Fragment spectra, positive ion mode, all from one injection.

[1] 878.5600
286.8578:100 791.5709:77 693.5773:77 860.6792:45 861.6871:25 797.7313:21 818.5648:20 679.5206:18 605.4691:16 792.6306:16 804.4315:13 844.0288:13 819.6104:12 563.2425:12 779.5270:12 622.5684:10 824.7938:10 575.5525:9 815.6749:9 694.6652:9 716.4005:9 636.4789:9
No confident match or formula. It comes off at 40.6 min.

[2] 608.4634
184.0730:100[C5H15NO4P+] 104.1070:48[C5H14NO+] 608.4636:13[C32H67NO7P+ precursor] 590.4532:9[C32H65NO6P+ (H2O lost)] 258.1093:3 425.3979:3 124.9996:2
LPC 24:0, C32H66NO7P, [M+H]+; lysophosphatidylcholine by its class-specific fragments. It comes off at 44.4 min.

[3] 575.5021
575.5031:100[C37H67O4+ precursor] 95.0856:76[C7H11+] 109.1012:53[C8H13+] 123.1168:37[C9H15+] 263.2368:20[C18H31O+] 121.1012:20[C9H13+] 97.1012:18[C7H13+] 137.1325:17[C10H17+] 135.1168:16[C10H15+] 239.2369:15[C16H31O+] 93.0699:14[C7H9+] 107.0855:13[C8H11+] 133.1011:12[C10H13+] 161.1323:9[C12H17+] 119.0853:8[C9H11+] 147.1167:8[C11H15+] 149.1324:8[C11H17+] 151.1481:8[C11H19+] 175.1478:8[C13H19+] 163.1478:7[C12H19+] 91.0543:7[C7H7+] 111.1168:7[C8H15+]
Ion formula C37H67O4+; adduct and structure open. It comes off at 40.5 min.

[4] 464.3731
149.0229:100[C8H5O3+] 171.1379:43[C10H19O2+] 100.1123:42 99.0433:35[C5H7O2+] 97.0658:32 464.3784:26[C28H50NO4+ precursor] 295.8140:24 338.3424:24[C22H44NO+] 109.0565:23 176.1043:22 168.9068:21 127.0712:20 454.4086:20 134.0078:20 186.0513:20 345.9351:20 145.8735:18
Ion formula C28H50NO4+; adduct and structure open. It comes off at 37.3 min.

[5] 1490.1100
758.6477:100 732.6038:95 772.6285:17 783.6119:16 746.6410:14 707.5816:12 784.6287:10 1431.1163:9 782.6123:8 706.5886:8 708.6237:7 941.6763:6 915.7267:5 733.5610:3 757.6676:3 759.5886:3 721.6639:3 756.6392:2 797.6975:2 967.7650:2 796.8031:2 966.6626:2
Unknown. It comes off at 51.7 min.

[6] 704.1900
239.0277:100[C7H6F3N2O4+] 237.0335:84 183.9854:65[C4HF3NO4+] 238.0429:55 239.9757:32[C6HF3NO6+] 686.8817:19 241.0426:17 313.0362:12 314.1223:11 357.0807:10 312.0948:9 311.1226:9 207.0584:8 431.1956:7 389.1155:5 315.1313:5 685.6873:5 387.0964:5 386.1005:5 388.1065:4 563.6237:4 208.0534:4
Formula C29H32F3N3O14 ([M+H]+), rings plus double bonds: 14. No structure assigned. It comes off at 56.1 min.

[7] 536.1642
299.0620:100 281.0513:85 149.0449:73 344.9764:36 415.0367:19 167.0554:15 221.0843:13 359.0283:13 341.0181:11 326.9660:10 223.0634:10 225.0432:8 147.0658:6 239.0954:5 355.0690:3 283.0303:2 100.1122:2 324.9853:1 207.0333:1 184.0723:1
No annotation. It comes off at 27.8 min.

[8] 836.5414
184.0732:100[C5H15NO4P+] 91.0543:25[C7H7+] 95.0856:23[C7H11+] 341.3050:21[C21H41O3+] 207.9979:17 131.0854:17[C10H11+] 93.0700:16[C7H9+] 109.1012:15[C8H13+] 105.0700:15[C8H9+] 651.5344:13 117.0700:12[C9H9+] 119.0856:12[C9H11+] 145.1013:11[C11H13+] 120.9662:10 107.0857:10[C8H11+] 133.1010:8[C10H13+] 185.0770:7 124.9998:6[C2H6O4P+] 97.1014:6[C7H13+] 123.1169:6[C9H15+] 354.3010:6[C21H40NO3+] 159.1166:6[C12H15+]
Likely formula C46H78NO10P ([M+H]+, ion C46H79NO10P+). It comes off at 50.0 min.

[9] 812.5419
184.0731:100[C5H15NO4P+] 341.3048:32[C21H41O3+] 207.9977:21 95.0856:17[C7H11+] 91.0543:17[C7H7+] 119.0856:14[C9H11+] 105.0699:13[C8H9+] 133.1012:11[C10H13+] 109.1011:9[C8H13+] 93.0700:9[C7H9+] 120.9661:8 203.1794:8[C15H23+] 117.0699:7[C9H9+] 131.0853:7[C10H11+] 185.0767:7 627.5339:7[C41H71O4+] 121.1014:7[C9H13+] 107.0856:6[C8H11+] 147.1167:6[C11H15+] 124.9997:5[C2H6O4P+] 145.1012:5[C11H13+] 123.1169:4[C9H15+]
Likely formula C44H78NO10P ([M+H]+, ion C44H79NO10P+). It comes off at 48.3 min.

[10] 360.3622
360.3623:100[C25H46N+ precursor] 119.0855:84[C9H11+] 240.2685:36[C16H34N+] 136.1121:2 91.0543:2 242.2841:2 117.0699:1
Ion formula C25H46N+; adduct and structure open. Class: Benzene and substituted derivatives. It comes off at 19.0 min.

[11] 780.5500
597.4845:100 146.9818:70[C2H5NaO4P+] 721.4778:46[C39H71NaO8P+ (C3H9N lost)] 184.0731:34 575.5031:32 780.5510:24[C42H80NNaO8P+ precursor] 465.2377:4 639.5259:2 441.2364:1 524.3118:1
Likely formula C42H80NO8P ([M+Na]+, ion C42H80NNaO8P+). Class: Glycerophospholipids. It comes off at 53.2 min.

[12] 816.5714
631.5643:100[C41H75O4+] 183.9535:21 798.5560:19 758.6676:10 647.5832:8[C38H79O7+] 630.6130:7 629.7208:6 757.6365:5 675.5411:4 799.4740:3 632.5155:3 773.5660:3 756.5969:3 599.6794:3 627.5586:2 184.8985:2 644.5923:2 718.5768:2 546.3593:2 628.9357:2 456.3945:2 753.6036:1
phosphatidylserine; PS 38:2; C44H82NO10P; [M+H]+. It comes off at 48.5 min.

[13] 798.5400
184.0732:100 120.9662:73 164.0083:48[C2H8NNaO4P+] 657.5212:31[C43H70NaO3+] 307.2997:28[C21H39O+] 487.2219:26[C25H37NaO6P+] 176.9923:13[C3H7NaO5P+] 95.0857:12[C7H11+] 145.9978:11[C2H6NNaO3P+] 93.0700:10[C7H9+] 97.0649:10[C6H9O+] 121.1013:9[C9H13+] 675.5331:9 755.4980:8[C43H73NaO7P+ (C2H5N lost)] 107.0857:8[C8H11+] 91.0544:7[C7H7+] 109.1013:7[C8H13+] 445.2686:7[C21H43NaO6P+] 135.1169:6[C10H15+] 97.1013:5[C7H13+] 131.0855:5[C10H11+] 124.9998:5
Ion formula C45H78NNaO7P+; adduct and structure open. It comes off at 56.8 min.

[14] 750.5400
184.0732:100[C5H15NO4P+] 387.2892:29[C25H39O3+] 185.0769:23 361.2735:12[C23H37O3+] 186.0775:9 390.2769:6[C20H41NO4P+] 364.2609:5[C18H39NO4P+] 266.2832:2 626.5223:2 146.9821:2 203.1794:2 95.0860:2 119.0858:1 124.9998:1 91.0546:1 292.2977:1 121.1008:1 707.4951:1 732.5324:1 105.0699:1 133.1006:1 359.2561:1
Ion formula C43H77NO7P+; adduct and structure open. It comes off at 56.4 min.

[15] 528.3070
387.2889:100[C25H39O3+] 356.2944:13[C24H38NO+] 191.1428:10[C13H19O+] 184.0729:9[C5H15NO4P+] 133.1013:8[C10H13+] 121.1011:7[C9H13+] 119.0855:7[C9H11+] 192.1463:7 107.0855:6[C8H11+] 93.0698:6[C7H9+] 145.1007:6[C11H13+] 131.0853:6[C10H11+] 95.0859:5[C7H11+] 147.1170:5[C11H15+] 98.9840:4[H4O4P+] 173.0207:4[C3H10O6P+] 91.0543:4[C7H7+] 135.1169:4 105.0698:4 159.1160:3 155.0105:3 109.1014:3
Ion formula C27H47NO7P+; adduct and structure open. Class: Glycerophospholipids. It comes off at 16.5 min.

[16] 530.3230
389.3047:100[C25H41O3+] 117.0547:19[C5H9O3+] 358.3105:12[C24H40NO+] 121.0648:7[C8H9O+] 121.1011:7[C9H13+] 95.0857:6[C7H11+] 119.0855:6[C9H11+] 105.0698:5[C8H9+] 93.0699:5[C7H9+] 165.0909:5[C10H13O2+] 247.2052:5[C17H27O+] 107.0856:5[C8H11+] 133.1012:4[C10H13+] 367.2857:4[C22H39O4+] 131.0853:4[C10H11+] 315.2674:4[C22H35O+] 109.1011:4 120.9660:4 135.1170:4 291.2322:3 91.0542:3 203.1792:3
Lipid: LPE 22:4 (C27H48NO7P, [M+H]+). It comes off at 19.3 min.

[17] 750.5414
184.0731:100[C5H15NO4P+] 387.2890:46[C25H39O3+] 119.0855:38[C9H11+] 292.2998:35[C20H38N+] 93.0699:35[C7H9+] 266.2841:35[C18H36N+] 95.0856:34[C7H11+] 91.0543:34[C7H7+] 105.0699:29[C8H9+] 121.1012:25[C9H13+] 133.1012:25[C10H13+] 107.0856:23[C8H11+] 131.0854:21[C10H11+] 361.2733:18[C23H37O3+] 390.2764:18[C20H41NO4P+] 364.2610:17[C18H39NO4P+] 109.1012:15[C8H13+] 145.1010:14[C11H13+] 129.0547:14[C6H9O3+] 147.1167:14[C11H15+] 117.0698:13[C9H9+] 203.1792:12[C15H23+]
Ion formula C43H77NO7P+; adduct and structure open. It comes off at 55.3 min.

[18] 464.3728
100.1119:100 97.0645:66[C6H9O+] 149.0230:55[C8H5O3+] 171.1375:53[C10H19O2+] 113.0594:48[C6H9O2+] 116.1510:35 272.9821:34 459.5026:31 456.3760:29 318.9920:27
Ion formula C28H50NO4+; adduct and structure open. It comes off at 39.7 min.

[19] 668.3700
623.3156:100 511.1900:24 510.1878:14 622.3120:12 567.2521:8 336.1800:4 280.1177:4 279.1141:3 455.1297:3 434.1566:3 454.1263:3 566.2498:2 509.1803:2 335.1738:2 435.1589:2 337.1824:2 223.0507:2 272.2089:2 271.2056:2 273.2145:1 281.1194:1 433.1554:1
No annotation. It comes off at 33.5 min.

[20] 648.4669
133.0859:100 305.2473:75[C20H33O2+] 261.2212:45[C18H29O+] 165.0909:25[C10H13O2+] 121.0649:23[C8H9O+] 177.1121:21 147.0804:12[C10H11O+] 209.1177:8[C12H17O3+] 184.0741:7 287.2363:7[C20H31O+] 149.0956:6[C10H13O+] 131.0702:6[C6H11O3+] 191.1071:6[C12H15O2+] 163.1118:4[C11H15O+] 349.2767:3 491.2784:3 317.8448:2 259.2066:2 303.2710:2 207.1385:2 568.4114:2 326.0544:2
Likely formula C34H62O10 ([M+NH4]+, ion C34H66NO10+). It comes off at 16.2 min.
Ranked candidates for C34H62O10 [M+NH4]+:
- CCCCCCCCCCc1ccc(OCCOCCOCCOCCOCCOCCOCCOCCOCCO)cc1 (in silico) (0.15)
- not listed (0.85)

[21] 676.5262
313.2736:100[C19H37O3+] 266.2840:21[C18H36N+] 364.2608:14[C18H39NO4P+] 257.2471:10[C16H33O2+] 95.0856:9[C7H11+] 109.1012:6[C8H13+] 184.0731:5[C5H15NO4P+] 239.2367:4 123.1167:4 97.1012:3 284.2949:2 137.1326:2 103.0754:1
Likely formula C37H74NO7P ([M+H]+, ion C37H75NO7P+). It comes off at 56.6 min.

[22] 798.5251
626.5273:100[C37H73NO4P+] 780.6361:99 613.5236:79 599.5284:46[C39H69NO3+•] 184.0642:39 625.6343:22 496.4041:18 739.5890:14 781.5983:13 657.7112:12 627.4512:8 459.2456:7 700.6606:7 313.2440:7 755.5098:6 591.8521:6 697.5459:6 711.4683:6 740.7301:6 753.5746:5 770.1925:5 738.8334:5
[M+H]+ of PS 37:4, C43H76NO10P (rule-based lipid annotation). Only the total of carbons and double bonds is known. It comes off at 43.4 min.

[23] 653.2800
369.1800:100 597.2706:86[C34H38F3NO5+•] 447.1811:26[C27H27O6+] 541.2032:7 598.2085:3 385.2552:2 621.3607:2 329.1776:2 370.2169:2 635.4931:1 391.1109:1
Level 4: C36H40F3N2O6+. It comes off at 26.4 min.

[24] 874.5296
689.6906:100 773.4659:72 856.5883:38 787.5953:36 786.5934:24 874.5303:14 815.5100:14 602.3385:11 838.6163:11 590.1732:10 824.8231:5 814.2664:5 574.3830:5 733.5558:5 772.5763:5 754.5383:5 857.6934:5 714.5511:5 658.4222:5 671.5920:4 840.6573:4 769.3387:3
No confident match or formula. It comes off at 29.6 min.

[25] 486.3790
315.1797:100[C16H27O6+] 133.0858:79 165.0908:61[C10H13O2+] 121.0648:49[C8H9O+] 291.2313:27 209.1166:25[C12H17O3+] 486.3773:22[C27H52NO6+ precursor] 247.2052:16[C17H27O+] 441.3213:15[C25H45O6+ (C2H7N lost)] 177.1118:12 292.2342:9 147.0806:8[C10H11O+] 248.2085:6 271.1522:6 100.1121:6 122.0681:6 227.1270:6[C12H19O4+] 166.0934:5 121.0990:3 134.0892:3 149.0952:3 210.1165:2
Likely formula C27H48O6 ([M+NH4]+, ion C27H52NO6+). It comes off at 15.6 min.

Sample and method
Sample origin: Mus musculus
Acquired on: LTQ Orbitrap Velos
Study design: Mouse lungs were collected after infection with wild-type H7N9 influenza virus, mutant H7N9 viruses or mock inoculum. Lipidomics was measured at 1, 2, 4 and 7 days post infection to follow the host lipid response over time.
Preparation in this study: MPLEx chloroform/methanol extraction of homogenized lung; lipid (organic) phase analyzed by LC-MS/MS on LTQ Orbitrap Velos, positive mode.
Material: lung
Time: 2 days
Method: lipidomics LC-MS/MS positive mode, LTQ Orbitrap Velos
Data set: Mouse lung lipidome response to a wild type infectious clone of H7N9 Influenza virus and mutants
Keywords: omics, lipidomics, H7N9
Accession: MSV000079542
